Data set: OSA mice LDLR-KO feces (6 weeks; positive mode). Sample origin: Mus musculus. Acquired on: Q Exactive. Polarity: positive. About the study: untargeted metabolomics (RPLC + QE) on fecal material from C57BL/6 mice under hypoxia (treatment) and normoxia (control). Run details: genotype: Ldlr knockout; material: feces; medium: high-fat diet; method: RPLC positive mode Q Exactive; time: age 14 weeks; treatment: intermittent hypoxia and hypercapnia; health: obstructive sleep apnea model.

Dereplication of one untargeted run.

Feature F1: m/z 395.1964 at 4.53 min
81.0700|1103 "C6H9+"
107.0492|2829 "C7H7O+"
107.0855|435 "C8H11+"
109.1013|474 "C8H13+"
133.1014|421 "C10H13+"
152.0707|590 "C8H10NO2+"
159.1169|483 "C12H15+"
161.1324|407 "C12H17+"
229.1334|2780 "C14H17N2O+"
230.1365|420
271.1193|443
271.1440|768 "C16H19N2O2+"
272.1250|594
288.1460|944
289.1540|9999 "C16H21N2O3+"
290.1573|2324
350.3052|548
395.1964|3186 "precursor"
ID: Ion C23H27N2O4+, likely [M+H]+ of C23H26N2O4; structure open.

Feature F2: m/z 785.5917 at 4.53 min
81.0699|3418 "C6H9+"
95.0854|640 "C7H11+"
107.0855|567 "C8H11+"
121.1012|630 "C9H13+"
133.1013|543 "C10H13+"
135.1169|1763 "C10H15+"
147.1169|702 "C11H15+"
149.1325|735 "C11H17+"
161.1324|2546 "C12H17+"
175.1481|1022 "C13H19+"
189.1639|773 "C14H21+"
215.1792|677 "C16H23+"
221.1534|1227 "C14H21O2+"
247.1689|528 "C16H23O2+"
275.1998|744 "C18H27O2+"
339.2680|709 "C24H35O+"
357.2786|9999 "C24H37O2+"
358.2819|2666
ID: Ion formula C48H81O8+; adduct and structure open. Likely class: Steroids and steroid derivatives.
Possible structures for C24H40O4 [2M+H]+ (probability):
Hyodeoxycholic acid, CC(CCC(=O)O)C1CCC2C3CC(O)C4CC(O)CCC4(C)C3CCC12C (0.30)
ChenoDeoxyCholic acid, CC(CCC(=O)O)C1CCC2C3C(O)CC4CC(O)CCC4(C)C3CCC12C (0.12)
CC(CCC(=O)O)C1CCC2C3CCC4CC(O)CCC4(C)C3C(O)CC12C (0.04)
none of these (0.54)

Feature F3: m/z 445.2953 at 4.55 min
81.0700|1001 "C6H9+"
95.0855|1734 "C7H11+"
145.1013|1205 "C11H13+"
155.0856|3413 "C12H11+"
157.1012|1137 "C12H13+"
169.1012|967 "C13H13+"
171.1168|898 "C13H15+"
173.0963|2541 "C12H13O+"
183.1171|2158 "C14H15+"
197.1328|952 "C15H17+"
209.1327|1454 "C16H17+"
210.1399|1295 "C16H18+•"
211.1479|1208 "C16H19+"
369.2424|2134 "C24H33O3+ (C3H8O2 lost)"
409.2740|936 "C27H37O3+ (2 H2O lost)"
427.2846|9999 "C27H39O4+ (H2O lost)"
428.2879|3586
445.2957|1417 "precursor"
ID: Ion formula C27H41O5+; adduct and structure open.

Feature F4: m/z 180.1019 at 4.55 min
57.0344|188 "C3H5O+"
93.0700|467 "C7H9+ (C3H5NO2 lost)"
107.0870|310
111.9686|358
119.0858|266 "C9H11+ (CH3NO2 lost)"
120.0810|1044 "C8H10N+ (C2H4O2 lost)"
121.0662|193
121.0893|627 "C8H11N+•"
121.1014|2492 "C9H13+ (CHNO2 lost)"
134.0965|273 "C9H12N+ (CH2O2 lost)"
135.1187|282
136.0763|365 "C8H10NO+ (C2H4O lost)"
136.1122|333 "C9H14N+ (CO2 lost)"
138.0917|1340 "C8H12NO+ (C2H2O lost)"
162.0914|573 "C10H12NO+ (H2O lost)"
163.1117|430
164.0727|218
180.1021|9999 "precursor"
ID: Ion formula C10H14NO2+; adduct and structure open.

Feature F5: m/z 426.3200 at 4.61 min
81.0701|1570 "C6H9+"
95.0856|2290 "C7H11+"
107.0856|1625 "C8H11+"
109.1013|1507
119.0857|1462 "C9H11+"
131.0857|1300 "C10H11+"
133.1014|1794 "C10H13+"
145.1013|1629 "C11H13+"
147.1170|1543 "C11H15+"
149.0963|1362
159.1169|6157 "C12H15+"
161.1326|1412 "C12H17+"
173.0964|1371
291.1953|1388
355.2633|9999 "C24H35O2+ (H9NO3 lost)"
356.2670|2900
373.2744|8095 "C24H37O3+ (2 H2O + NH3 lost)"
374.2775|2433
ID: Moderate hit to cholic acid, CC(CCC(=O)O)C1CCC2C3C(O)CC4CC(O)CCC4(C)C3CC(O)C12C; C24H40O5 as [M+NH4]+. The formula is firmer than the structure.

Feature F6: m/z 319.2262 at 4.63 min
59.0496|683 "C3H7O+"
81.0700|1672 "C6H9+"
93.0698|902 "C7H9+"
95.0856|1300 "C7H11+"
107.0855|1152 "C8H11+"
109.1013|1114 "C8H13+"
119.0857|969 "C9H11+"
121.1014|1112 "C9H13+"
133.1014|873 "C10H13+"
135.1171|1062 "C10H15+"
137.0600|9999 "C8H9O2+"
138.0634|1301
147.1169|814 "C11H15+"
159.1168|744 "C12H15+"
215.1794|673 "C16H23+"
255.2105|1300 "C19H27+ (CH2O2 + H2O lost)"
273.2246|920
301.2149|874 "C20H29O2+ (H2O lost)"
ID: Ion formula C20H31O3+; adduct and structure open.

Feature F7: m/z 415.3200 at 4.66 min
81.0700|2754 "C6H9+"
95.0856|3767 "C7H11+"
107.0856|4174 "C8H11+"
109.1013|2995 "C8H13+"
119.0857|2722 "C9H11+"
121.1013|2783 "C9H13+"
133.1015|3186 "C10H13+"
135.1171|2712 "C10H15+"
145.1015|3444 "C11H13+"
147.1171|3618 "C11H15+"
159.1169|3813 "C12H15+"
161.1326|3298 "C12H17+"
213.1644|1866 "C16H21+"
289.2159|2605 "C19H29O2+"
303.2312|2066 "C20H31O2+"
397.3109|9062 "C27H41O2+ (H2O lost)"
398.3141|3635
415.3213|9999 "precursor"
ID: Ion formula C27H43O3+; adduct and structure open.

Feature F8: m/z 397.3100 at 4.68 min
81.0700|9999 "C6H9+"
93.0699|3388 "C7H9+"
95.0855|6171 "C7H11+"
105.0699|4206 "C8H9+"
107.0855|4211 "C8H11+"
109.1014|5053 "C8H13+"
119.0857|3835 "C9H11+"
121.1013|2990 "C9H13+"
131.0858|3252 "C10H11+"
133.1013|5414 "C10H13+"
135.1172|2937 "C10H15+"
145.1014|8344 "C11H13+"
147.1170|5805 "C11H15+"
159.1169|9306 "C12H15+"
161.1325|3513 "C12H17+"
175.1483|5439 "C13H19+"
221.1537|5668 "C14H21O2+"
397.3107|9716 "precursor"
ID: Ion formula C27H41O2+; adduct and structure open.

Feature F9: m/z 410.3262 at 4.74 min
81.0700|1122 "C6H9+"
95.0855|1012 "C7H11+"
107.0855|831 "C8H11+"
109.1012|792 "C8H13+"
121.1013|1039 "C9H13+"
135.1170|1167 "C10H15+"
147.1170|1214 "C11H15+"
149.1325|859 "C11H17+"
161.1325|997 "C12H17+"
175.1482|912 "C13H19+"
201.1640|781 "C15H21+"
215.1793|792 "C16H23+"
243.2106|772
261.1846|727
339.2678|1039 "C24H35O+ (H9NO3 lost)"
357.2787|9999 "C24H37O2+ (2 H2O + NH3 lost)"
358.2822|3703
394.1760|776
ID: Neutral formula C24H40O4 ([M+NH4]+); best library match Deoxycholic acid, SMILES CC(CCC(=O)O)C1CCC2C3CCC4CC(O)CCC4(C)C3CC(O)C12C. The spectrum does not separate it from ChenoDeoxyCholic acid (CC(CCC(=O)O)C1CCC2C3C(O)CC4CC(O)CCC4(C)C3CCC12C).

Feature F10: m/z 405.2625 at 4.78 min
81.0700|1110 "C6H9+"
95.0855|1593 "C7H11+"
107.0856|1146 "C8H11+"
123.0807|1379 "C8H11O+"
145.1013|1256 "C11H13+"
147.1170|1157 "C11H15+"
175.1118|1599 "C12H15O+"
201.1278|1127 "C14H17O+"
333.2209|4812 "C24H29O+ (H8O4 lost)"
334.2245|1778
341.2473|1343 "C23H33O2+ (CH2O2 + H2O lost)"
351.2318|9999 "C24H31O2+ (3 H2O lost)"
352.2353|3513
353.2466|2546
369.2424|4787 "C24H33O3+ (2 H2O lost)"
370.2522|1525 "C24H34O3+•"
370.3171|3510
371.2644|1806
ID: Ion C24H37O5+, likely [M+H]+ of C24H36O5; structure open. Likely class: Steroids and steroid derivatives.
Possible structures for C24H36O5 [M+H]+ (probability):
6,7-diketolithocholic acid, CC(CCC(=O)O)C1CCC2C3C(=O)C(=O)C4CC(O)CCC4(C)C3CCC12C (0.07)
2beta,3beta-Dihydroxy-6-oxo-5alpha-chol-7-en-24-oic acid, CC(CCC(=O)O)C1CCC2C3=CC(=O)C4CC(O)C(O)CC4(C)C3CCC21C (0.04)
none of these (0.89)

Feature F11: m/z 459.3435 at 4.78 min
69.0702|1828 "C5H9+"
81.0700|2497 "C6H9+"
83.0857|925 "C6H11+"
93.0709|806 "C7H9+"
95.0856|2319 "C7H11+"
107.0856|1117 "C8H11+"
109.1013|2241 "C8H13+"
121.1028|988
123.1184|1236
135.1169|832 "C10H15+"
149.0962|9999 "C10H13O+"
150.0997|939
151.0754|1450 "C9H11O2+"
165.0911|5219 "C10H13O2+"
203.1069|1144 "C13H15O2+"
423.3258|928 "C29H43O2+ (2 H2O lost)"
441.3396|771 "C29H45O3+ (H2O lost)"
447.3562|833
ID: Ion formula C29H47O4+; adduct and structure open.

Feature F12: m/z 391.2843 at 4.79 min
95.0854|829 "C7H11+"
107.0855|979 "C8H11+"
109.1012|900 "C8H13+"
145.1013|5361 "C11H13+"
147.1170|1033 "C11H15+"
149.1325|2176 "C11H17+"
199.1484|1142 "C15H19+"
201.1640|1089 "C15H21+"
213.1638|1036 "C16H21+"
215.1794|1457 "C16H23+"
309.2567|9999 "C23H33+ (CH6O4 lost)"
310.2601|3064
319.2415|862 "C24H31+ (H8O4 lost)"
337.2520|2269 "C24H33O+ (3 H2O lost)"
355.2629|6186 "C24H35O2+ (2 H2O lost)"
356.2664|2005
373.2735|2820 "C24H37O3+ (H2O lost)"
374.2769|1053
ID: Putatively 12-Ketolithocholic acid (C24H38O4, [M+H]+): O=C(O)CCC(C)C1CCC2C3CCC4CC(O)CCC4(C)C3CC(=O)C12C

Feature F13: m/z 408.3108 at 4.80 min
145.1013|3989 "C11H13+"
147.1170|705 "C11H15+"
149.1326|1568 "C11H17+"
199.1483|859 "C15H19+"
201.1641|777 "C15H21+"
213.1639|792 "C16H21+"
215.1795|1147 "C16H23+"
309.2568|9999 "C23H33+ (CH9NO4 lost)"
310.2601|3178
319.2414|761
337.2520|2556 "C24H33O+ (H9NO3 lost)"
338.2554|951
355.2630|8022 "C24H35O2+ (2 H2O + NH3 lost)"
356.2664|2649
373.2737|7655 "C24H37O3+ (H2O + NH3 lost)"
374.2772|2636
391.2844|2167 "C24H39O4+ (NH3 lost)"
392.2886|663
ID: Tentative: 12-Ketolithocholic acid (C24H38O4, [M+NH4]+), CC(CCC(=O)O)C1CCC2C3CCC4CC(O)CCC4(C)C3CC(=O)C12C, or a close isomer.

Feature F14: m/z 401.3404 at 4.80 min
67.0545|2961 "C5H7+"
81.0700|6943 "C6H9+"
93.0699|3967 "C7H9+"
95.0855|5322 "C7H11+"
107.0856|4794 "C8H11+"
109.1012|5039 "C8H13+"
119.0857|2839 "C9H11+"
121.1014|6244 "C9H13+"
126.0220|7826
133.1015|3188 "C10H13+"
135.1171|6191 "C10H15+"
147.1172|4350 "C11H15+"
149.1328|3054 "C11H17+"
159.1169|2861 "C12H15+"
161.1326|3410 "C12H17+"
277.2159|9999 "C18H29O2+"
383.3325|5375 "C27H43O+ (H2O lost)"
401.3418|2890 "precursor"
ID: Ion formula C27H45O2+; adduct and structure open.

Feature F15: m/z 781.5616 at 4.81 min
145.1012|3376 "C11H13+"
147.1169|536 "C11H15+"
149.1324|1319 "C11H17+"
199.1482|647 "C15H19+"
201.1638|663 "C15H21+"
215.1793|919 "C16H23+"
245.1532|583 "C16H21O2+"
309.2566|9999 "C23H33+"
310.2599|2489
319.2411|783 "C24H31+"
337.2517|2563 "C24H33O+"
338.2550|679
355.2628|7621 "C24H35O2+"
356.2661|1889
373.2734|9164 "C24H37O3+"
374.2767|2214
391.2839|3066 "C24H39O4+"
392.2872|794
ID: Ion formula C48H77O8+; adduct and structure open. Likely class: Steroids and steroid derivatives.

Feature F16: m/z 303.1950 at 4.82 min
81.0699|973 "C6H9+"
95.0854|729 "C7H11+"
107.0855|1191 "C8H11+"
123.0805|3401 "C8H11O+"
131.0856|1517 "C10H11+"
133.1012|731 "C10H13+"
135.1169|826 "C10H15+"
147.1169|2568 "C11H15+"
149.0961|1992 "C10H13O+"
149.1325|1383 "C11H17+"
175.1117|951 "C12H15O+"
180.1018|1099
213.1638|981 "C16H21+ (C3H6O3 lost)"
239.1791|2223 "C18H23+ (CH2O2 + H2O lost)"
257.1895|9999 "C18H25O+ (CH2O2 lost)"
258.1928|2588
285.1841|1191 "C19H25O2+ (H2O lost)"
303.1945|4802 "precursor"
ID: Ion C19H27O3+, likely [M+H]+ of C19H26O3; structure open.
Possible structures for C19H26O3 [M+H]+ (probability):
CC12CCCC3(OC1=O)C2CCC12CC(=O)C(CCC13C)C2 (0.13)
CC12CCCC3(COC1=O)C1CCC4CC1(CCC23)CC4=O (0.11)
none of these (0.76)

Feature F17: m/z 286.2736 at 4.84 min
69.0702|1118 "C5H9+"
81.0700|1482 "C6H9+"
93.0699|1030 "C7H9+"
95.0855|2425 "C7H11+"
107.0866|1155 "C8H11+"
109.1012|2461 "C8H13+"
119.0856|2455 "C9H11+"
121.1013|1192 "C9H13+"
133.1013|1402 "C10H13+"
145.1013|1172
159.1167|2741
185.1328|1006
227.2003|2475 "C14H27O2+ (C3H9N lost)"
238.2528|1675 "C16H32N+ (CH4O2 lost)"
241.1948|3427
250.2525|1111 "C17H32N+ (2 H2O lost)"
268.2629|9999 "C17H34NO+ (H2O lost)"
269.2663|2464
ID: Ion C17H36NO2+, likely [M+H]+ of C17H35NO2; structure open.

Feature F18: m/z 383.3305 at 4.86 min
69.0701|3454 "C5H9+"
81.0700|9418 "C6H9+"
93.0699|2719 "C7H9+"
95.0855|6518 "C7H11+"
105.0699|2866 "C8H9+"
107.0856|3510 "C8H11+"
109.1013|4580 "C8H13+"
121.1013|2597 "C9H13+"
131.0857|2900 "C10H11+"
133.1013|4489 "C10H13+"
145.1013|6454 "C11H13+"
147.1169|5078 "C11H15+"
157.1012|3225 "C12H13+"
159.1168|7250 "C12H15+"
161.1325|3791 "C12H17+"
173.1327|3108 "C13H17+"
367.2986|2622 "C26H39O+ (CH4 lost)"
383.3311|9999 "precursor"
ID: Formula only (level 4): ion C27H43O+; adduct uncertain. Possibly an in-source product of F14.

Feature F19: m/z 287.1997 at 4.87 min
81.0700|3286 "C6H9+"
93.0698|2300 "C7H9+"
95.0856|5346 "C7H11+"
107.0856|2795 "C8H11+"
109.1013|6801 "C8H13+"
119.0856|5854 "C9H11+"
121.1012|3122 "C9H13+"
133.1013|4021 "C10H13+"
135.1171|2444 "C10H15+"
145.1011|2389 "C11H13+"
147.1171|2512 "C11H15+"
149.1328|2315 "C11H17+"
159.1169|5986 "C12H15+"
185.1326|2057 "C14H17+"
241.1947|6288 "C18H25+ (CH2O2 lost)"
268.2628|5615
269.2671|2026
287.1999|9999 "precursor"
ID: Ion formula C19H27O2+; adduct and structure open.

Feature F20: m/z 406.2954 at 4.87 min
145.1013|1276 "C11H13+"
147.1169|3193 "C11H15+"
161.1324|578 "C12H17+"
165.1273|580 "C11H17O+"
199.1483|530 "C15H19+"
213.1640|604 "C16H21+"
307.2410|867 "C23H31+ (CH9NO4 lost)"
325.2520|6972 "C23H33O+ (CH7NO3 lost)"
326.2554|2209
335.2362|983 "C24H31O+ (H9NO3 lost)"
353.2473|2210 "C24H33O2+ (2 H2O + NH3 lost)"
354.2508|672
355.2628|1214
371.2580|9999 "C24H35O3+ (H2O + NH3 lost)"
372.2614|3491
373.2704|826
389.2685|2195 "C24H37O4+ (NH3 lost)"
390.2719|797
ID: Ion C24H40NO4+, likely [M+NH4]+ of C24H36O4; structure open. Likely class: Steroids and steroid derivatives.
Possible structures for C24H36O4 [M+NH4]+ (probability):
3,12-Diketocholanic acid, CC(CCC(=O)O)C1CCC2C3CCC4CC(=O)CCC4(C)C3CC(=O)C12C (0.45)
3,7-Diketocholanic acid, CC(CCC(=O)O)C1CCC2C3C(=O)CC4CC(=O)CCC4(C)C3CCC12C (0.07)
none of these (0.48)

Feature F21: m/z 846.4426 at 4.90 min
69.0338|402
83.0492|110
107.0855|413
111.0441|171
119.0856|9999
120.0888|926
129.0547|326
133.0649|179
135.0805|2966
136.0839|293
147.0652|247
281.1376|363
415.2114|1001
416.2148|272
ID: Unknown.

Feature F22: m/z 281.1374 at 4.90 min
55.0547|375
57.0340|981 "C3H5O+"
61.0288|885 "C2H5O2+"
69.0338|3825 "C4H5O+"
81.0337|487 "C5H5O+"
81.0700|457 "C6H9+"
83.0492|972 "C5H7O+"
85.0285|1081 "C4H5O2+"
91.0390|807 "C3H7O3+"
95.0856|471 "C7H11+"
107.0856|4716 "C8H11+"
108.0888|407
111.0442|965 "C6H7O2+"
119.0857|776 "C9H11+"
129.0548|903 "C6H9O3+"
135.0806|9999 "C9H11O+"
136.0840|1188
147.0654|742 "C6H11O4+"
ID: Ion formula C15H21O5+; adduct and structure open.
Possible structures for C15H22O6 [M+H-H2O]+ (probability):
Cc1ccc(C2OC(CO)C(O)C(C(O)CO)O2)cc1C (0.27)
Cc1ccc(C2OCC(O)C(C(O)C(O)CO)O2)cc1C (0.09)
Cc1ccc(C2OCC(O)C(C(O)C(O)CO)O2)c(C)c1 (0.07)
none of these (0.57)

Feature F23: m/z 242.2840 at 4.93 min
57.0704|4087 "C4H9+"
71.0858|3340 "C5H11+"
81.0700|779
85.1013|2114 "C6H13+"
91.0551|497
95.0855|979
105.0337|668
107.0866|381
109.1014|787
121.1029|441
133.1025|465
135.1186|444
147.1189|517
161.1350|461
173.1348|433
187.1510|506
223.1196|406
242.2841|9999 "precursor"
ID: Ion formula C16H36N+; adduct and structure open. Likely class: Organonitrogen compounds.

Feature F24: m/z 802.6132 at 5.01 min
81.0699|359
135.1169|529 "C10H15+"
149.1325|364
161.1324|382
175.1481|448 "C13H19+"
195.1382|525 "C12H19O2+"
215.1793|703 "C16H23+"
221.1534|459 "C14H21O2+"
229.1948|356
243.2102|416 "C18H27+"
247.1687|393
321.2569|428 "C24H33+"
339.2681|1180 "C24H35O+"
340.2714|346
357.2786|9999 "C24H37O2+"
358.2819|2785
375.2889|699 "C24H39O3+"
410.3262|476 "C24H44NO4+"
ID: Ion formula C48H84NO8+; adduct and structure open. This ion alone may not settle the call.

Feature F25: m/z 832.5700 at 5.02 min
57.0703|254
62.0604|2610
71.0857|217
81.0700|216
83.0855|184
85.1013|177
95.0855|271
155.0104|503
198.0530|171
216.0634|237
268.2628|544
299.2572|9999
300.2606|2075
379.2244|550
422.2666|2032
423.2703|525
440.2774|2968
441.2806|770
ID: No annotation.

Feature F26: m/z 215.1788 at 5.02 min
81.0700|592 "C6H9+"
93.0699|466 "C7H9+"
95.0855|960 "C7H11+"
105.0700|961 "C8H9+"
107.0856|1017 "C8H11+"
109.1013|603 "C8H13+"
119.0857|1105 "C9H11+ (C7H12 lost)"
121.1013|1030 "C9H13+ (C7H10 lost)"
131.0858|382 "C10H11+ (C6H12 lost)"
133.1013|1182 "C10H13+ (C6H10 lost)"
135.1170|414 "C10H15+ (C6H8 lost)"
145.1013|1057 "C11H13+ (C5H10 lost)"
147.1171|480 "C11H15+ (C5H8 lost)"
159.1168|1377 "C12H15+ (C4H8 lost)"
173.1328|734 "C13H17+ (C3H6 lost)"
187.1481|286 "C14H19+ (C2H4 lost)"
188.1072|272
215.1795|9999 "precursor"
ID: Ion formula C16H23+; adduct and structure open. Possibly formed in the source.

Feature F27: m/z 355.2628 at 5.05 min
81.0699|9975 "C6H9+"
93.0697|4372 "C7H9+"
95.0854|9999 "C7H11+"
105.0698|3484 "C8H9+"
107.0854|7372 "C8H11+"
109.1011|8158 "C8H13+"
119.0855|4689 "C9H11+"
121.1011|6933 "C9H13+"
133.1011|5488 "C10H13+"
135.1168|9301 "C10H15+"
147.1167|6440 "C11H15+"
149.1323|6791 "C11H17+"
161.1322|6484 "C12H17+"
163.1478|3830 "C12H19+"
175.1480|4794 "C13H19+"
215.1791|7206 "C16H23+"
221.1532|4111 "C14H21O2+"
247.1686|4399 "C16H23O2+"
ID: Ion formula C24H35O2+; adduct and structure open. Likely class: Steroids and steroid derivatives.

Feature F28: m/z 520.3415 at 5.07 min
60.0812|363
86.0965|1416 "C5H12N+"
104.1070|4069 "C5H14NO+"
105.1103|224
125.0000|526 "C2H6O4P+"
184.0735|9999 "C5H15NO4P+"
185.0771|605
502.3296|183
520.3406|485 "precursor"
ID: Lipid: LPC 18:2 (C26H50NO7P, [M+H]+).

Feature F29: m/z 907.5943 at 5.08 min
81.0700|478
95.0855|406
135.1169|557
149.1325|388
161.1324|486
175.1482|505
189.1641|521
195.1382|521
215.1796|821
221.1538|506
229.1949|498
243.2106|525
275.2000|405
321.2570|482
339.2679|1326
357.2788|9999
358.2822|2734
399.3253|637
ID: Unassigned.
